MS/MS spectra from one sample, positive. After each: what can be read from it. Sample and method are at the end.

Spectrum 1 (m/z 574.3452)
86.0959 34 C5H12N+
106.0499 5 C3H8NO3+
183.1140 3
185.0927 3
197.1295 16
199.1812 100 C11H23N2O+
200.1849 13
203.1033 26 C8H15N2O4+
213.0871 4 C9H13N2O4+
215.1396 33 C10H19N2O3+
216.1427 4
219.1342 5 C9H19N2O4+
225.1242 5 C11H17N2O3+
227.1762 70 C12H23N2O2+
228.1794 11
229.1193 12 C10H17N2O4+
231.0985 31 C9H15N2O5+
232.1005 3
243.1345 22 C11H19N2O4+
247.1296 3
310.2136 4
328.2243 7
330.1673 6
348.1769 13 C14H26N3O7+
356.2187 38 C17H30N3O5+
357.2219 8
469.3011 3
Identity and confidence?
Ion C26H48N5O9+, likely [M+H]+ of C26H47N5O9; structure open. Estimated probability 1.00. Observed at 4.0 min.

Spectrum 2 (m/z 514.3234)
86.0958 15 C5H12N+
110.0707 5 C5H8N3+
116.0699 4
120.0804 5 C8H10N+
129.1022 5 C6H13N2O+
155.0805 7 C7H11N2O2+
173.0938 7
183.1487 7 C10H19N2O+
211.1431 5 C11H19N2O2+
215.1402 3
229.1555 100 C11H21N2O3+
230.1576 13
243.1374 4
268.1652 7 C13H22N3O3+
342.2396 4
Best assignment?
Ion C24H44N5O7+, likely [M+H]+ of C24H43N5O7; structure open. Estimated probability 0.91. Observed at 4.2 min.

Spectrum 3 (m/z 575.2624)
115.0501 4
132.0801 5 C9H10N+
187.0869 9 C11H11N2O+
188.0706 7 C11H10NO2+
205.0977 12 C11H13N2O2+
215.1400 4
246.1250 13 C15H18O3+•
274.1187 9 C14H16N3O3+
302.1510 100
303.1542 22
Which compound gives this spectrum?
Ion formula C30H35N6O6+; adduct and structure open. Class: Polypeptides. Estimated probability 0.98. Observed at 4.4 min.

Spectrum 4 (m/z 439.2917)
86.0956 14 C5H12N+
98.0578 8
110.0715 6 C5H8N3+
120.0803 8 C8H10N+
126.0543 14 C6H8NO2+
136.0741 3
159.0895 3
166.0840 3
167.1200 5
183.1484 23 C10H19N2O+
187.1431 8 C9H19N2O2+
195.1136 5 C10H15N2O2+
211.1451 17 C11H19N2O2+
213.0920 3
213.1222 4
215.1391 14 C10H19N2O3+
227.1180 12 C14H15N2O+
228.1236 7 C11H18NO4+
229.1550 100 C11H21N2O3+
230.1568 12
255.1096 7
256.1158 4
269.1300 12
272.1190 13
273.1200 5
287.1384 17
288.1440 10
289.1560 8
315.1327 7
316.1434 4
326.2074 68 C16H28N3O4+ loss of C6H11NO
327.2107 9
Identity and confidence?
Ion C22H39N4O5+, likely [M+H]+ of C22H38N4O5; structure open. Class: Polypeptides. Estimated probability 0.94. Observed at 4.1 min.
Possible structures for C22H38N4O5 [M+H]+ (probability): CC(C)CC(N)C(=O)N1CCCC1C(=O)N1CCCC1C(=O)NC(CC(C)C)C(=O)O, p=0.13; CCC(C)C(N)C(=O)N1CCCC1C(=O)N1CCCC1C(=O)NC(CC(C)C)C(=O)O (in silico), p=0.06; CCC(C)C(N)C(=O)N1CCCC1C(=O)N1CCCC1C(=O)NC(C(=O)O)C(C)CC (in silico), p=0.05; CCC(C)C(NC(=O)C1CCCN1C(=O)C1CCCN1C(=O)C(N)CC(C)C)C(=O)O (in silico), p=0.04; not listed, p=0.72

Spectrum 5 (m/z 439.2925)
86.0947 8
98.0595 7 C5H8NO+
101.0708 4
116.0701 4
126.0546 5 C6H8NO2+
142.1223 4 C8H16NO+
183.1502 22
185.1644 3
187.1448 22 C9H19N2O2+
211.1452 13
215.1417 15
229.1552 100 C11H21N2O3+
230.1588 6
326.2090 24
327.2086 5
What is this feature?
Ion C22H39N4O5+, likely [M+H]+ of C22H38N4O5; structure open. Class: Polypeptides. Estimated probability 0.95. Observed at 4.1 min.
Possible structures for C22H38N4O5 [M+H]+ (probability): CC(C)CC(N)C(=O)N1CCCC1C(=O)N1CCCC1C(=O)NC(CC(C)C)C(=O)O, p=0.13; CCC(C)C(N)C(=O)N1CCCC1C(=O)N1CCCC1C(=O)NC(CC(C)C)C(=O)O (in silico), p=0.06; CCC(C)C(N)C(=O)N1CCCC1C(=O)N1CCCC1C(=O)NC(C(=O)O)C(C)CC (in silico), p=0.05; CCC(C)C(NC(=O)C1CCCN1C(=O)C1CCCN1C(=O)C(N)CC(C)C)C(=O)O (in silico), p=0.04; not listed, p=0.72

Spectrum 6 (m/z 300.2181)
85.0278 100 C4H5O2+
86.0313 5
144.1019 12 C7H14NO2+ loss of C9H16O2
241.1438 10 C13H21O4+ loss of C3H9N
300.2175 15 C16H30NO4+ precursor
What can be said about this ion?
Fragments are those of a acylcarnitine. Mass fits CAR 9:1, C16H29NO4, as [M+H]+. Observed at 4.7 min.

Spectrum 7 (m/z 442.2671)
86.0961 44 C5H12N+
87.0557 4
115.0497 9 C4H7N2O2+
116.0702 51 C5H10NO2+
117.0734 3
120.0809 16 C8H10N+
129.1038 4
136.0750 5 C8H10NO+
141.1029 5 C7H13N2O+
155.1188 6
169.0974 9 C8H13N2O2+
183.1143 11
185.1649 5 C10H21N2O+
186.1238 62 C8H16N3O2+
187.1080 9 C8H15N2O3+
187.1267 8
200.1401 18 C9H18N3O2+
201.1250 10 C12H15N3+•
214.1192 100 C9H16N3O3+
215.1219 14
228.1355 8
229.1550 37 C11H21N2O3+
230.1572 7
299.2081 12 C14H27N4O3+ loss of C6H9NO3
327.2044 6
Annotation?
Ion C20H36N5O6+, likely [M+H]+ of C20H35N5O6; structure open. Estimated probability 0.98. Observed at 3.9 min.

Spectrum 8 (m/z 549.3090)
107.0853 5 C8H11+
109.1017 5 C8H13+
125.0962 5 C8H13O+
143.1069 8 C8H15O2+
145.1009 8 C11H13+
159.1175 8 C12H15+
161.1322 5 C12H17+
171.1178 5
197.1337 6
199.1479 5 C15H19+
211.1487 5 C16H19+
223.0640 7 C8H15O5S+
223.1465 4
225.1652 5
249.1631 6 C19H21+
251.1802 23 C19H23+
252.1837 7
267.1756 7 C19H23O+
269.1913 11 C19H25O+
279.2101 6 C21H27+
297.2200 6 C21H29O+
361.2891 8
377.2863 12 C24H41OS+ loss of C3H8O8
379.3010 30 C24H43OS+ loss of C3H6O8
380.3030 8
395.2970 21 C24H43O2S+ loss of C3H6O7
396.2990 6
397.3108 100 C24H45O2S+ loss of C3H4O7
398.3144 26
399.3165 6
413.3055 18 C24H45O3S+ loss of C3H4O6
414.3103 6
415.3209 54
416.3256 13
431.3172 11 C24H47O4S+ loss of C3H2O5
433.3316 14 C24H49O4S+ loss of C3O5
Annotation?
Ion C27H49O9S+, likely [M+H]+ of C27H48O9S; structure open. Class: Steroids and steroid derivatives. Estimated probability 0.93. Observed at 4.7 min.

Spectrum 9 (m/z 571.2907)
391.2116 14 C17H36NaO6S+ loss of C10H12O3
473.3252 28 C27H46NaO5+ loss of H2O4S
474.3327 7
489.3187 5 C27H46NaO6+ loss of H2O3S
491.3347 100 C27H48NaO6+ loss of SO3
492.3389 37
493.3440 9
509.3482 7
515.2010 5
What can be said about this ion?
Ion C27H48NaO9S+, likely [M+Na]+ of C27H48O9S; structure open. Class: Steroids and steroid derivatives. Estimated probability 0.97. Observed at 4.7 min.
Possible structures for C27H48O9S [M+Na]+ (probability): 5beta-scymnol sulfate, CC(CCC(O)C(CO)COS(=O)(=O)O)C1CCC2C3C(O)CC4CC(O)CCC4(C)C3CC(O)C12C, p=0.30; not listed, p=0.70

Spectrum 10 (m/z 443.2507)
86.0962 16 C5H12N+
102.0543 6 C4H8NO2+
116.0701 18 C5H10NO2+
120.0805 9 C8H10N+
125.0722 3
167.0811 5 C8H11N2O2+
169.0975 7 C8H13N2O2+
169.1338 4
171.0765 8 C7H11N2O3+
171.1505 3
183.1139 7
183.1493 7 C10H19N2O+
185.0925 18 C8H13N2O3+
187.1086 10 C8H15N2O3+
187.1434 4
189.0872 8 C7H13N2O4+
196.0606 5 C9H10NO4+
200.1396 4
201.1243 33 C9H17N2O3+
212.1044 7
213.0883 11 C12H11N3O+•
215.1040 4
215.1398 80 C10H19N2O3+
216.1418 10
217.0842 4
229.1194 27 C10H17N2O4+
229.1552 100 C11H21N2O3+
230.1198 7
230.1594 15
231.1595 3
255.1126 11
256.1179 5
283.1086 4
301.1205 8
344.1823 5 C15H26N3O6+ loss of C5H9NO
Which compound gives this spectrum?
Ion C20H35N4O7+, likely [M+H]+ of C20H34N4O7; structure open. Estimated probability 0.90. Observed at 3.7 min.

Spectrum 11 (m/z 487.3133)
84.0434 5 C4H6NO+
86.0958 73 C5H12N+
87.0991 4
102.0542 5 C4H8NO2+
120.0802 4
129.0658 6 C5H9N2O2+
132.1015 19 C6H14NO2+
197.1292 72 C10H17N2O2+
198.1318 7
199.1811 100 C11H23N2O+
200.1836 14
215.1391 17 C10H19N2O3+
225.1241 5 C11H17N2O3+
227.1756 31 C12H23N2O2+
243.1342 83 C11H19N2O4+
244.1370 14
261.1453 9 C11H21N2O5+
356.2195 5
Annotation?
Ion C23H43N4O7+, likely [M+H]+ of C23H42N4O7; structure open. Estimated probability 0.99. Observed at 4.3 min.

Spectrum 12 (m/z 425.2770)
86.0972 17 C5H12N+
102.0544 4 C4H8NO2+
110.0711 22 C5H8N3+
116.0700 32 C5H10NO2+
120.0799 25 C8H10N+
121.0825 4
129.1012 10 C6H13N2O+
130.0637 8
132.0831 5
136.0771 10
152.0704 4 C8H10NO2+
159.0945 5
167.0885 6
169.1337 100 C9H17N2O+
170.1376 7
171.1485 4 C9H19N2O+
183.1496 19 C10H19N2O+
185.1654 11 C10H21N2O+
187.0693 4
197.1288 55 C10H17N2O2+
198.1279 7 C14H16N+
199.1030 4 C4H15N4O5+
211.1441 18 C11H19N2O2+
213.0834 6
213.1216 9
213.1608 6 C11H21N2O2+
214.1251 6
215.1394 36 C10H19N2O3+
229.1544 49 C11H21N2O3+ loss of C10H16N2O2
255.1076 4 C10H15N4O4+ loss of C11H22O
301.1168 7
310.2143 8
328.2230 6 C16H30N3O4+ loss of C5H7NO
What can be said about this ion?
Ion C21H37N4O5+, likely [M+H]+ of C21H36N4O5; structure open. Estimated probability 0.98. Observed at 4.0 min.
Possible structures for C21H36N4O5 [M+H]+ (probability): CC(C)CC(NC(=O)C(NC(=O)C1CCCN1)C(C)C)C(=O)N1CCCC1C(=O)O (in silico), p=0.07; CCC(C)C(NC(=O)C(NC(=O)C1CCCN1)C(C)C)C(=O)N1CCCC1C(=O)O (in silico), p=0.05; not listed, p=0.88

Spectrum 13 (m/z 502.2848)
107.0855 7
126.0215 22 C2H8NO3S+
133.1013 9 C10H13+
145.1006 7 C11H13+
147.1173 14 C11H15+
159.1172 14 C12H15+
161.1318 11 C12H17+
169.1033 7 C10H17S+
171.1164 17 C13H15+
173.1325 12 C13H17+
185.1333 15 C14H17+
187.1468 8 C14H19+
197.1334 8 C15H17+
199.1488 13 C15H19+
211.1483 11 C16H19+
213.1284 20 C15H17O+
213.1633 12 C16H21+
215.1446 12
225.1640 6 C17H21+
229.1587 8 C16H21O+
248.0984 6
279.2106 21
281.2272 79
282.2318 16
295.2452 6 C19H35S+
299.2379 18 C21H31O+
300.2400 7
305.2278 23
306.2314 8
323.2383 100
324.2408 27
341.2486 12
354.1705 6
448.2523 70 C25H38NO4S+ loss of 3 H2O
449.2557 24
466.2634 9 C25H40NO5S+ loss of 2 H2O
Annotation?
Level 2: C25H43NO7S | [M+H]+ | CC(CC(=O)NCCS(=O)(=O)O)C1CCC2C3C(O)CC4CC(O)CCC4(C)C3CC(O)C12C. Observed at 4.7 min.

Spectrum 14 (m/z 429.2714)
86.0956 9 C5H12N+
101.0710 5 C4H9N2O+
102.0550 4
116.0703 8 C5H10NO2+
128.1081 4
129.1023 4 C6H13N2O+
132.1026 5 C6H14NO2+
136.0730 4
143.1177 5 C7H15N2O+
155.1181 3
159.0762 4
171.1129 6 C8H15N2O2+
173.1287 50 C8H17N2O2+
181.0988 7
183.1116 3
183.1502 6
184.0751 3
187.0727 5
187.1456 4
199.1072 4
201.1241 10 C9H17N2O3+
215.1394 11 C10H19N2O3+
229.1551 100 C11H21N2O3+
230.1581 14
243.1355 5
260.9650 7
270.1234 3
387.8679 7
Identity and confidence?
Ion C20H37N4O6+, likely [M+H]+ of C20H36N4O6; structure open. Estimated probability 0.96. Observed at 3.9 min.
Possible structures for C20H36N4O6 [M+H]+ (probability): CCC(C)C(NC(=O)C1CCCN1C(=O)C(NC(=O)C(N)C(C)O)C(C)C)C(=O)O (in silico), p=0.07; CC(C)CC(NC(=O)C1CCCN1C(=O)C(NC(=O)C(N)C(C)O)C(C)C)C(=O)O (in silico), p=0.06; not listed, p=0.87

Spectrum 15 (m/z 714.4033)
86.0958 8 C5H12N+
132.1016 3
157.0973 8 C7H13N2O2+
185.0927 18 C8H13N2O3+
203.0662 7
247.1292 6
268.1657 3
282.1093 6
284.1971 5 C14H26N3O3+
300.1203 23
301.1226 4
318.1291 9
334.1626 6
385.2105 4 C22H29N2O4+
413.2024 5
431.2135 100 C18H31N4O8+
432.2175 20
433.2195 5
544.2980 3
714.4036 19 C32H56N7O11+ precursor
Annotation?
Ion C32H56N7O11+, likely [M+H]+ of C32H55N7O11; structure open. Estimated probability 0.94. Observed at 4.2 min.

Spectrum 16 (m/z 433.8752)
84.0442 4 C4H6NO+
86.0962 14
102.0552 4
107.0473 4
116.0701 6
120.0809 14
132.1016 4
134.0590 6 C8H8NO+
136.0760 6
141.0666 5
143.1184 6
159.0762 6
170.0612 4
171.1118 5
173.0918 4
173.1288 6
187.0711 5
187.1089 4
197.1289 7
201.1241 7
219.9373 12
232.9435 5
233.9548 14 C10H5BrNO+ loss of C4H5ClOS3
243.9381 9
246.9271 3
259.9578 7
260.9655 81
261.9633 8
271.9335 13 C10H9BrS2+•
289.9430 39
290.9436 6
300.1551 4
374.8374 20 C12H5BrClOS3+ loss of C2H5NO
387.8690 100 C13H8BrClNS3+ loss of CH2O2
388.8707 9
416.8459 8 C14H7BrClO2S3+ loss of NH3
Best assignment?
Ion formula C14H10BrClNO2S3+; adduct and structure open. Class: Carboxylic acids and derivatives. Estimated probability 1.00. Observed at 3.9 min.

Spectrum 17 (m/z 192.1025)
103.0543 3 C8H7+ loss of C3H7NO2
106.0636 6
107.0489 3 C7H7O+ loss of C4H7NO
107.0737 9 C7H9N+•
108.0802 19 C7H10N+ loss of C4H4O2
116.0495 3 C8H6N+ loss of C3H8O2
120.0800 5 C8H10N+ loss of C3H4O2
122.0591 7 C7H8NO+ loss of C4H6O
132.0794 3
134.0609 25
139.0620 3
144.0463 11
149.0836 10 C9H11NO+•
150.0911 50 C9H12NO+ loss of C2H2O
151.0961 4
164.0704 9 C9H10NO2+ loss of C2H4
164.1055 3
174.0933 3
181.0729 19
192.1023 100 C11H14NO2+ precursor
What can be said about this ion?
Ion formula C11H14NO2+; adduct and structure open. Class: Pyridines and derivatives. Estimated probability 1.00. Observed at 4.1 min.

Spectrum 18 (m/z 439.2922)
86.0960 18 C5H12N+
116.0712 6 C5H10NO2+
120.0797 6 C8H10N+
169.1363 3
183.1500 60 C10H19N2O+
184.0746 5 C12H10NO+
184.1531 6
185.1640 16 C10H21N2O+
195.1131 3
199.1810 7 C11H23N2O+
211.1443 46 C11H19N2O2+
212.1477 10
213.1507 4
215.1402 36 C13H17N3+•
216.1447 4
227.1732 3
229.1553 100 C11H21N2O3+
230.1585 9
324.2265 4
326.2076 12 C16H28N3O4+ loss of C6H11NO
What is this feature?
Ion C22H39N4O5+, likely [M+H]+ of C22H38N4O5; structure open. Class: Polypeptides. Estimated probability 0.97. Observed at 4.2 min.
Possible structures for C22H38N4O5 [M+H]+ (probability): CCC(C)C(N)C(=O)N1CCCC1C(=O)NC(CC(C)C)C(=O)N1CCCC1C(=O)O (in silico), p=0.07; CC(C)CC(N)C(=O)N1CCCC1C(=O)NC(CC(C)C)C(=O)N1CCCC1C(=O)O (in silico), p=0.06; CCC(C)C(NC(=O)C1CCCN1C(=O)C(N)CC(C)C)C(=O)N1CCCC1C(=O)O (in silico), p=0.04; not listed, p=0.83

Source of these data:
Sample origin: Kyphosus hawaiiensis
MS platform: maXis
Preparation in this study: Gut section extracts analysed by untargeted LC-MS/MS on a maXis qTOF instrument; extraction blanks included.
Study design: Untargeted metabolomics of gut sections from Kyphosus fish fed monodiets of seaweeds (Sargassum, Gracilaria or a mixture) in captivity, compared with wild-caught fish. The design compares diets and gut sections.
Run details: treatment: Gracilaria diet; setting: farmed; material: gut (foregut or midgut)
Study: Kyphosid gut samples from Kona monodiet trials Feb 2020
